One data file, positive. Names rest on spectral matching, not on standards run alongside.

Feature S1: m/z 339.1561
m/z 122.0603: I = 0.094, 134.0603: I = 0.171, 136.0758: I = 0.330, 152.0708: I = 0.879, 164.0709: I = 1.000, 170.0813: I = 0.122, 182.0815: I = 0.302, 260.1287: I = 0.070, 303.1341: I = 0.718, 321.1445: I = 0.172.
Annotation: Composition C16H23N2O6+; not identified further. Confidence 0.93. Retention 1.3 min.
Peaks:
- 321.1445 = C16H21N2O5+ loss of H2O
- 303.1341 = C16H19N2O4+ loss of 2 H2O
- 260.1287 = C15H18NO3+ loss of CH5NO3
- 182.0815 = C9H12NO3+
- 170.0813 = C8H12NO3+
- 164.0709 = C9H10NO2+
- 152.0708 = C8H10NO2+
- 136.0758 = C8H10NO+
- 134.0603 = C8H8NO+
- 122.0603 = C7H8NO+

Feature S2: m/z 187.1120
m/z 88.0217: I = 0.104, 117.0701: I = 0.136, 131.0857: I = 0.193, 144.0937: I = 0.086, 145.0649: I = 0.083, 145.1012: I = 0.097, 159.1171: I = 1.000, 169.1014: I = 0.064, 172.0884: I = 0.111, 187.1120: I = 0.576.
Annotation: Composition C13H15O+; not identified further. Confidence 0.99. Retention 1.5 min.
Peaks:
- 187.1120 = C13H15O+ (precursor)
- 172.0884 = C12H12O+•
- 169.1014 = C13H13+ loss of H2O
- 159.1171 = C12H15+ loss of CO
- 145.1012 = C11H13+ loss of C2H2O
- 145.0649 = C10H9O+ loss of C3H6
- 131.0857 = C10H11+ loss of C3H4O
- 117.0701 = C9H9+ loss of C4H6O

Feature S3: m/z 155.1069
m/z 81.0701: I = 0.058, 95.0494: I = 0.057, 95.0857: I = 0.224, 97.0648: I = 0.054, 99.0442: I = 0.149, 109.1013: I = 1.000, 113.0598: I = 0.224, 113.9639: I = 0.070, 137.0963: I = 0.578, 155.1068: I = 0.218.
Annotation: C9H15O2+; most likely C9H14O2 as [M+H]+. No structure assigned. Confidence 0.95. Retention 1.5 min.
Peaks:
- 155.1068 = C9H15O2+ (precursor)
- 137.0963 = C9H13O+ loss of H2O
- 113.0598 = C6H9O2+ loss of C3H6
- 109.1013 = C8H13+ loss of CH2O2
- 99.0442 = C5H7O2+ loss of C4H8
- 97.0648 = C6H9O+ loss of C3H6O
- 95.0857 = C7H11+ loss of C2H4O2
- 95.0494 = C6H7O+ loss of C3H8O
- 81.0701 = C6H9+ loss of C3H6O2
Candidates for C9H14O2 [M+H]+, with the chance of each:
- 2-nonen-4-olide, CCCCCC1C=CC(=O)O1, p=43%
- 2-butan-2-yl-2,3-dihydropyran-6-one, CCC(C)C1CC=CC(=O)O1, p=5%
- 2-butyl-3-methyl-2H-furan-5-one, CCCCC1OC(=O)C=C1C, p=3%
- not listed, p=49%

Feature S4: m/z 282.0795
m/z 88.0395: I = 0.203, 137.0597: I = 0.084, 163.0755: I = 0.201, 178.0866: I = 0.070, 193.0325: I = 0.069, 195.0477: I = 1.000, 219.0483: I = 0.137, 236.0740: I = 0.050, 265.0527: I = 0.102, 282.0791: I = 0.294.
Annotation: Tentative composition C13H16NO4S+. Confidence 0.74. Retention 1.6 min.
Peaks:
- 282.0791 = C13H16NO4S+ (precursor)
- 265.0527 = C13H13O4S+ loss of NH3
- 236.0740 = C12H14NO2S+ loss of CH2O2
- 219.0483 = C12H11O2S+ loss of CH5NO2
- 195.0477 = C10H11O2S+ loss of C3H5NO2
- 193.0325 = C10H9O2S+ loss of C3H7NO2
- 178.0866 = C10H12NO2+
- 163.0755 = C10H11O2+
- 137.0597 = C8H9O2+
- 88.0395 = C3H6NO2+

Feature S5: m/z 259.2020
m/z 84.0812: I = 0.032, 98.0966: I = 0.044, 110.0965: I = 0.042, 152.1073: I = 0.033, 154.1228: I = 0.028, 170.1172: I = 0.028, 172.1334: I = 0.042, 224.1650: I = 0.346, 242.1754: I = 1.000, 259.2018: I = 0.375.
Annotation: Composition C13H27N2O3+; not identified further. Confidence 0.99. Retention 1.7 min.
Peaks:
- 259.2018 = C13H27N2O3+ (precursor)
- 242.1754 = C13H24NO3+ loss of NH3
- 224.1650 = C13H22NO2+ loss of H2O + NH3
- 172.1334 = C9H18NO2+ loss of C4H9NO
- 110.0965 = C7H12N+
- 98.0966 = C6H12N+
Candidates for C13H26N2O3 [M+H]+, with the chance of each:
- NCCCCNC(=O)CCCCCCCC(=O)O (in silico), p=9%
- 9,13-diamino-8-oxotridecanoic acid, NCCCCC(N)C(=O)CCCCCCC(=O)O, p=5%
- not listed, p=86%

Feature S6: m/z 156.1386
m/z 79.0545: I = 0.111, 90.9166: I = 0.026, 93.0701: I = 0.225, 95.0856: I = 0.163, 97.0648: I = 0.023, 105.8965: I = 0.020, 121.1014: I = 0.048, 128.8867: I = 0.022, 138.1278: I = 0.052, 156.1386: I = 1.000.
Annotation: Composition C9H18NO+; not identified further. Confidence 0.99. Retention 1.7 min.
Peaks:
- 156.1386 = C9H18NO+ (precursor)
- 138.1278 = C9H16N+ loss of H2O
- 121.1014 = C9H13+ loss of H2O + NH3
- 97.0648 = C6H9O+ loss of C3H9N
- 95.0856 = C7H11+ loss of C2H7NO
- 93.0701 = C7H9+ loss of C2H9NO
- 79.0545 = C6H7+ loss of C3H11NO
Candidates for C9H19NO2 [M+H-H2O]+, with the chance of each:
- 9-aminononanoic acid, NCCCCCCCCC(=O)O, p=41%
- not listed, p=59%

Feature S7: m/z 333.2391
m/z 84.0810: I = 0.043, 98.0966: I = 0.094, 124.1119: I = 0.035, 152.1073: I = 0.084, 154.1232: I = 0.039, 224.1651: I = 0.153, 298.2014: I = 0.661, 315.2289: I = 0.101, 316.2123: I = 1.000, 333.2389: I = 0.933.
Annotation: Composition C16H33N2O5+; not identified further. Confidence 0.99. Retention 1.8 min.
Peaks:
- 333.2389 = C16H33N2O5+ (precursor)
- 316.2123 = C16H30NO5+ loss of NH3
- 315.2289 = C16H31N2O4+ loss of H2O
- 298.2014 = C16H28NO4+ loss of H2O + NH3
- 224.1651 = C13H22NO2+
- 152.1073 = C9H14NO+
- 98.0966 = C6H12N+
- 84.0810 = C5H10N+

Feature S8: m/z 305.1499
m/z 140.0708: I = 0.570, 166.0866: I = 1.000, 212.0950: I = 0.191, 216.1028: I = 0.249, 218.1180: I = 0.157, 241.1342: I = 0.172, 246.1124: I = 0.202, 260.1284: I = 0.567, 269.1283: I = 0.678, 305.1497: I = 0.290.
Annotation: C16H21N2O4+; most likely C16H20N2O4 as [M+H]+. No structure assigned. Confidence 0.85. Retention 1.8 min.
Peaks:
- 305.1497 = C16H21N2O4+ (precursor)
- 269.1283 = C16H17N2O2+ loss of 2 H2O
- 260.1284 = C15H18NO3+ loss of CH3NO
- 246.1124 = C14H16NO3+ loss of C2H5NO
- 241.1342 = C15H17N2O+ loss of CH2O2 + H2O
- 218.1180 = C13H16NO2+ loss of C3H5NO2
- 216.1028 = C13H14NO2+ loss of C3H7NO2
- 212.0950 = C13H12N2O+•
- 166.0866 = C9H12NO2+
- 140.0708 = C7H10NO2+
Candidates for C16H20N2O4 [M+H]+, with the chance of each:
- Cc1ncc(CO)c(C(C)c2c(CO)cnc(C)c2O)c1O (in silico), p=8%
- Cc1nc(Cc2c(CO)cnc(C)c2O)c(CO)c(C)c1O (in silico), p=3%
- not listed, p=89%

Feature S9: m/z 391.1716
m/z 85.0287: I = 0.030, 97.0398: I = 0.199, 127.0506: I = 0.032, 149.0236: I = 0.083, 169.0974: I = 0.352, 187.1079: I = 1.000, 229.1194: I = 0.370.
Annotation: Composition C16H27N2O9+; not identified further. Another ion of the same compound would help confirm this. Confidence 0.93. Retention 1.8 min.
Peaks:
- 229.1194 = C10H17N2O4+
- 187.1079 = C8H15N2O3+
- 169.0974 = C8H13N2O2+
- 149.0236 = C8H5O3+
- 97.0398 = C4H5N2O+

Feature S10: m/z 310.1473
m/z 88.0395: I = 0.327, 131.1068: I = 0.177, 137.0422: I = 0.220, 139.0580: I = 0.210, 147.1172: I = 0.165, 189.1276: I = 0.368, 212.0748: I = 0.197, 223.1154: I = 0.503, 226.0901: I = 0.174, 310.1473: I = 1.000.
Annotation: Composition C16H24NO3S+; not identified further. Confidence 0.97. Retention 1.8 min.
Peaks:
- 310.1473 = C16H24NO3S+ (precursor)
- 226.0901 = C11H16NO2S+ loss of C5H8O
- 223.1154 = C13H19OS+ loss of C3H5NO2
- 212.0748 = C10H14NO2S+ loss of C6H10O
- 189.1276 = C13H17O+
- 147.1172 = C11H15+
- 139.0580 = C8H11S+
- 137.0422 = C8H9S+
- 131.1068 = C7H15O2+
- 88.0395 = C3H6NO2+

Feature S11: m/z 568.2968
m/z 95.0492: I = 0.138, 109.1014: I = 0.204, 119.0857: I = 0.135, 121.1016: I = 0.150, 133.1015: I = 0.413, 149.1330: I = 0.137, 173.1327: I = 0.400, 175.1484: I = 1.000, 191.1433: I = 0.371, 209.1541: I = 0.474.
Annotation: C25H46NO13+; most likely C25H42O13 as [M+NH4]+. No structure assigned. Confidence 1.00. Retention 1.9 min.
Peaks:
- 209.1541 = C13H21O2+
- 191.1433 = C13H19O+
- 175.1484 = C13H19+
- 173.1327 = C13H17+
- 149.1330 = C11H17+
- 133.1015 = C10H13+
- 121.1016 = C9H13+
- 119.0857 = C9H11+
- 109.1014 = C8H13+
- 95.0492 = C6H7O+

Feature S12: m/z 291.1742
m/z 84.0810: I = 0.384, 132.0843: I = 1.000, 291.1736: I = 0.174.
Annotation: C13H27N2O3S+; most likely C13H26N2O3S as [M+H]+. No structure assigned. Class: Carboxylic acids and derivatives. Confidence 1.00. Retention 1.9 min.
Peaks:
- 291.1736 = C13H27N2O3S+ (precursor)
- 132.0843 = C6H14NS+
- 84.0810 = C5H10N+

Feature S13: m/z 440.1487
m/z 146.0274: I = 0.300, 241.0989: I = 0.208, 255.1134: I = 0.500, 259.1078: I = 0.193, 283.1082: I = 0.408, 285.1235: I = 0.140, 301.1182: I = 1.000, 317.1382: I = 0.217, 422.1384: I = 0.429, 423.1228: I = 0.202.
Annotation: C19H26N3O7S+; most likely C19H25N3O7S as [M+H]+. No structure assigned. Confidence 0.96. Retention 2.0 min.
Peaks:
- 423.1228 = C19H23N2O7S+ loss of NH3
- 422.1384 = C19H24N3O6S+ loss of H2O
- 317.1382 = C18H21O5+
- 301.1182 = C16H17N2O4+
- 285.1235 = C16H17N2O3+
- 283.1082 = C16H15N2O3+
- 259.1078 = C14H15N2O3+
- 255.1134 = C15H15N2O2+
- 146.0274 = C5H8NO2S+

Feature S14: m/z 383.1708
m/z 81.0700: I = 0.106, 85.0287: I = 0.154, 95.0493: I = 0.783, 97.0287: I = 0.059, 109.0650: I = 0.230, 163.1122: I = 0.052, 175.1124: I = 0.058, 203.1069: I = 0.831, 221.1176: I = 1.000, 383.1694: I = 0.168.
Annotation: C19H27O8+; most likely C19H26O8 as [M+H]+. No structure assigned. Confidence 0.75. Retention 2.0 min.
Peaks:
- 383.1694 = C19H27O8+ (precursor)
- 221.1176 = C13H17O3+
- 203.1069 = C13H15O2+
- 175.1124 = C12H15O+
- 163.1122 = C11H15O+
- 109.0650 = C7H9O+
- 97.0287 = C5H5O2+
- 95.0493 = C6H7O+
- 85.0287 = C4H5O2+
- 81.0700 = C6H9+

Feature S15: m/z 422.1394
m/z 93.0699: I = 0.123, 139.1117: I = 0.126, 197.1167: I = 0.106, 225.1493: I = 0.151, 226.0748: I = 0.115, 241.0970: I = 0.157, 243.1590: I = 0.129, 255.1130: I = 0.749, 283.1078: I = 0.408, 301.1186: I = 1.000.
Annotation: Composition C19H24N3O6S+; not identified further. Class: Carboxylic acids and derivatives. Confidence 0.96. Retention 2.0 min.
Peaks:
- 301.1186 = C16H17N2O4+
- 283.1078 = C16H15N2O3+
- 255.1130 = C15H15N2O2+
- 241.0970 = C14H13N2O2+
- 226.0748 = C7H16NO5S+
- 225.1493 = C13H21O3+
- 197.1167 = C11H17O3+
- 139.1117 = C9H15O+
- 93.0699 = C7H9+

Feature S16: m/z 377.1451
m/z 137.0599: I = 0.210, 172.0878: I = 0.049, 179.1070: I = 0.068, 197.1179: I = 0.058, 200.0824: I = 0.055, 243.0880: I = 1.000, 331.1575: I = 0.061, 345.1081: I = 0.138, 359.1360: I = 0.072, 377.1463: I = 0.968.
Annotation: C17H20N4O6, [M+H]+: Riboflavin or an isomer (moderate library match). Cc1cc2nc3c(=O)[nH]c(=O)nc-3n(CC(O)C(O)C(O)CO)c2cc1C. Retention 2.0 min.
Peaks:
- 377.1463 = C17H21N4O6+ (precursor)
- 359.1360 = C17H19N4O5+ loss of H2O
- 243.0880 = C12H11N4O2+
- 200.0824 = C11H10N3O+
- 172.0878 = C10H10N3+

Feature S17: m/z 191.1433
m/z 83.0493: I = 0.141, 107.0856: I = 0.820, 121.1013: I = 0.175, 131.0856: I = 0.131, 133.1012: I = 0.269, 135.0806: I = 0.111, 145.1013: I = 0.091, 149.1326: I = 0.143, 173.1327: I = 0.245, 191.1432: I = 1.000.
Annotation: Composition C13H19O+; not identified further. Confidence 1.00. Retention 2.1 min.
Peaks:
- 191.1432 = C13H19O+ (precursor)
- 173.1327 = C13H17+ loss of H2O
- 149.1326 = C11H17+ loss of C2H2O
- 145.1013 = C11H13+ loss of C2H6O
- 135.0806 = C9H11O+ loss of C4H8
- 133.1012 = C10H13+ loss of C3H6O
- 131.0856 = C10H11+ loss of C3H8O
- 121.1013 = C9H13+ loss of C4H6O
- 107.0856 = C8H11+ loss of C5H8O
- 83.0493 = C5H7O+

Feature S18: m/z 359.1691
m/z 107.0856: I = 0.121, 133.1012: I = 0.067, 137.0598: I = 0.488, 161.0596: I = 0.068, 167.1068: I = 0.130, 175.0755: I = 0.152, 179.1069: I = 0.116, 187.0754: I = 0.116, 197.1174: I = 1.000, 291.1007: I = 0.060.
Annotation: C17H27O8+; most likely C17H26O8 as [M+H]+. No structure assigned. Confidence 0.93. Retention 2.2 min.
Peaks:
- 197.1174 = C11H17O3+
- 187.0754 = C12H11O2+
- 179.1069 = C11H15O2+
- 175.0755 = C11H11O2+
- 167.1068 = C10H15O2+
- 161.0596 = C10H9O2+
- 137.0598 = C8H9O2+
- 133.1012 = C10H13+
- 107.0856 = C8H11+

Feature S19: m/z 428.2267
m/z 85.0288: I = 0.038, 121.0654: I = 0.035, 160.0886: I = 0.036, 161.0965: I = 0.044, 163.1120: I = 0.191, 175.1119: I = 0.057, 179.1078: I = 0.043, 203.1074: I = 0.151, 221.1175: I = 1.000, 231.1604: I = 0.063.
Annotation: Composition C19H35NNaO8+; not identified further. Another ion of the same compound would help confirm this. Confidence 0.96. Retention 2.4 min.
Peaks:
- 231.1604 = C12H23O4+
- 221.1175 = C13H17O3+
- 203.1074 = C13H15O2+
- 179.1078 = C11H15O2+
- 175.1119 = C12H15O+
- 163.1120 = C11H15O+
- 161.0965 = C11H13O+

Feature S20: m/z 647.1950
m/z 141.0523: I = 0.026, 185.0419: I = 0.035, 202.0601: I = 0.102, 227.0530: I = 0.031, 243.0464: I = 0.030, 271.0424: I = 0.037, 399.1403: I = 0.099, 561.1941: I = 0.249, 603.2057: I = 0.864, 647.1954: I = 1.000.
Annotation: C29H36NaO15+; most likely C29H36O15 as [M+Na]+. No structure assigned. Confidence 0.93. Retention 2.4 min.
Peaks:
- 647.1954 = C29H36NaO15+ (precursor)
- 603.2057 = C28H36NaO13+ loss of CO2
- 561.1941 = C26H34NaO12+ loss of C3H2O3
- 399.1403 = C20H24NaO7+
- 271.0424 = C9H12NaO8+
- 202.0601 = C10H11NaO3+•
- 185.0419 = C6H10NaO5+
Candidates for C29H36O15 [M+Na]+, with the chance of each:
- COc1cc(C=CCO)ccc1OC(CO)C(O)c1ccc(OC2OC(COC(=O)CC(=O)O)C(O)C(O)C2O)c(OC)c1 (in silico), p=15%
- not listed, p=85%

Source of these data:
Organism: Cucumis melo
Instrument: Q Exactive
Treatment: Bacillus FZB42
Material: leaf 4
Title: bacterized plants
Tags: Bacterized plants
